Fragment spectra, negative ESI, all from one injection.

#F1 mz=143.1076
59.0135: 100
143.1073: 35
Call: Composition C8H15O2-; not identified further. Estimated probability 0.92. RT 0.2 min. Energy setting: 35.
Assigned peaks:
143.1073: C8H15O2- precursor
59.0135: C2H3O2-

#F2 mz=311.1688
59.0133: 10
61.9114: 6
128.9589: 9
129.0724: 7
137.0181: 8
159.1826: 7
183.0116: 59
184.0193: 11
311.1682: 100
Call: C17H27O3S-; most likely C17H28O3S as [M-H]-. No structure assigned. Estimated probability 0.91. RT 0.2 min. Energy setting: 35.
Ranked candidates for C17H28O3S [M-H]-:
4-undecan-3-ylbenzenesulfonic acid, CCCCCCCCC(CC)c1ccc(S(=O)(=O)O)cc1 0.13
4-undecan-6-ylbenzenesulfonic acid, CCCCCC(CCCCC)c1ccc(S(=O)(=O)O)cc1 0.11
C11-LAS, CCCCCCC(CCCC)c1ccc(S(=O)(=O)O)cc1 0.07
4-undecan-2-ylbenzenesulfonic acid, CCCCCCCCCC(C)c1ccc(S(=O)(=O)O)cc1 0.07
not listed 0.62
Assigned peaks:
311.1682: C17H27O3S- precursor
184.0193: C8H8O3S-•
183.0116: C8H7O3S-
59.0133: C2H3O2-

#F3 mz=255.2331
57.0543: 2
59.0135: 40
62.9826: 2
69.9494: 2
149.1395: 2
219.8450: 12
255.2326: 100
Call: Composition C16H31O2-; not identified further. Estimated probability 0.93. RT 0.2 min. Energy setting: 35.
Assigned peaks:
255.2326: C16H31O2- precursor
59.0135: C2H3O2-

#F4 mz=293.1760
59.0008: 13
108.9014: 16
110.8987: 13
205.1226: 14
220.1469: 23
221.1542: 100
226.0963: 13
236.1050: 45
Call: Composition C17H25O4-; not identified further. Estimated probability 1.00. RT 0.3 min. Energy setting: 35.
Assigned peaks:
236.1050: C13H16O4-•
221.1542: C14H21O2-
220.1469: C14H20O2-•
205.1226: C13H17O2-

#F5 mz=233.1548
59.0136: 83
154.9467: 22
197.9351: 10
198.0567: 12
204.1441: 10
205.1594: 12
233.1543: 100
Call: C15H21O2-; most likely C15H22O2 as [M-H]-. No structure assigned. Estimated probability 0.96. RT 0.4 min. Energy setting: 35.
Ranked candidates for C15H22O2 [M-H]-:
Cinnamolide, CC1(C)CCCC2(C)C3COC(=O)C3=CCC12 0.05
Marasmene, CC1(C)CCCC23COC4OCC(=CCC12)C43 0.05
Antrocin, C=C1CCC2C(C)(C)CCCC23C(=O)OCC13 0.04
Prehelminthosporolactone, C=C1C2C(=O)OCC3C2C(C(C)C)CCC13C 0.03
not listed 0.83
Assigned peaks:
233.1543: C15H21O2- precursor
205.1594: C14H21O-
59.0136: C2H3O2-

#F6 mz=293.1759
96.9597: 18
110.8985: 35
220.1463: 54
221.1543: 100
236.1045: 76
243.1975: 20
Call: Composition C17H25O4-; not identified further. Estimated probability 1.00. RT 0.4 min. Energy setting: 35.
Assigned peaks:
236.1045: C13H16O4-•
221.1543: C14H21O2-
220.1463: C14H20O2-•

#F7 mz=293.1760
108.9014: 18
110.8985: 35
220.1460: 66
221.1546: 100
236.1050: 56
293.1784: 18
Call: Composition C17H25O4-; not identified further. Estimated probability 1.00. RT 0.6 min. Energy setting: 35.
Assigned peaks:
293.1784: C17H25O4- precursor
236.1050: C13H16O4-•
221.1546: C14H21O2-
220.1460: C14H20O2-•

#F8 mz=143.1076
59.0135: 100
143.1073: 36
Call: Composition C8H15O2-; not identified further. Estimated probability 0.99. RT 0.6 min. Energy setting: 35.
Assigned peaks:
143.1073: C8H15O2- precursor
59.0135: C2H3O2-

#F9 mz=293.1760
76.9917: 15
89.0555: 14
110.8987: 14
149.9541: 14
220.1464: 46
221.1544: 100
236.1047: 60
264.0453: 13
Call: Composition C17H25O4-; not identified further. Estimated probability 1.00. RT 0.7 min. Energy setting: 35.
Assigned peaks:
236.1047: C13H16O4-•
221.1544: C14H21O2-
220.1464: C14H20O2-•

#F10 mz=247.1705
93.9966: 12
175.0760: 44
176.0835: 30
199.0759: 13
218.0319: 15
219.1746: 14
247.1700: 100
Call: Composition C16H23O2-; not identified further. Estimated probability 0.96. RT 0.8 min. Energy setting: 35.
Ranked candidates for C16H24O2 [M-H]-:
Cc1cc(C(C)(C)CC(C)(C)C)cc(C=O)c1O 0.16
2,5-bis(2-methylbutan-2-yl)cyclohexa-2,5-diene-1,4-dione, CCC(C)(C)C1=CC(=O)C(C(C)(C)CC)=CC1=O 0.06
not listed 0.78
Assigned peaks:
247.1700: C16H23O2- precursor
219.1746: C15H23O-
176.0835: C11H12O2-•
175.0760: C11H11O2-

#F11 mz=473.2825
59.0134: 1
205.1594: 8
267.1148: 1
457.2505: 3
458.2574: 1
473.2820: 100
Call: C28H42O4P-; most likely C28H43O4P as [M-H]-. No structure assigned. Estimated probability 0.98. RT 1.0 min. Energy setting: 35.
Ranked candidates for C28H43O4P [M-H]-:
bis(2,4-ditert-butylphenyl) hydrogen phosphate, CC(C)(C)c1ccc(OP(=O)(O)Oc2ccc(C(C)(C)C)cc2C(C)(C)C)c(C(C)(C)C)c1 0.44
bis(3,5-ditert-butyl-4-hydroxyphenyl)phosphinic acid, CC(C)(C)c1cc(P(=O)(O)c2cc(C(C)(C)C)c(O)c(C(C)(C)C)c2)cc(C(C)(C)C)c1O 0.11
bis(3,5-ditert-butylphenyl) hydrogen phosphate, CC(C)(C)c1cc(OP(=O)(O)Oc2cc(C(C)(C)C)cc(C(C)(C)C)c2)cc(C(C)(C)C)c1 0.04
not listed 0.41
Assigned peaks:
473.2820: C28H42O4P- precursor
457.2505: C27H38O4P-
267.1148: C14H20O3P-
205.1594: C14H21O-

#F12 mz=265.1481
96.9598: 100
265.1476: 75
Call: Dodecyl sulfate, CCCCCCCCCCCCOS(=O)(=O)O or a close isomer (C12H26O4S, [M-H]-). Estimated probability 0.91. RT 1.0 min. Energy setting: 35.
Ranked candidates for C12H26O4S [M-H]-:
Dodecyl sulfate, CCCCCCCCCCCCOS(=O)(=O)O 0.91
not listed 0.09
Assigned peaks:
265.1476: C12H25O4S- precursor
96.9598: HO4S-

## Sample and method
Organism: Vibrio cholerae
Mass spectrometer: Thermo Fusion Orbitrap
Study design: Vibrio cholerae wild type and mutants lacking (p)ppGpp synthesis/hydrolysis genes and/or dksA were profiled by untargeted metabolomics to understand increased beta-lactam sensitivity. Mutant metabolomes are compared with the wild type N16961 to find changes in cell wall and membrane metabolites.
Sample metadata: method: hilic neg; strain: N16961 background; material: bacterial cells; factor: mutanat; sample source: Bacterial origin
Project: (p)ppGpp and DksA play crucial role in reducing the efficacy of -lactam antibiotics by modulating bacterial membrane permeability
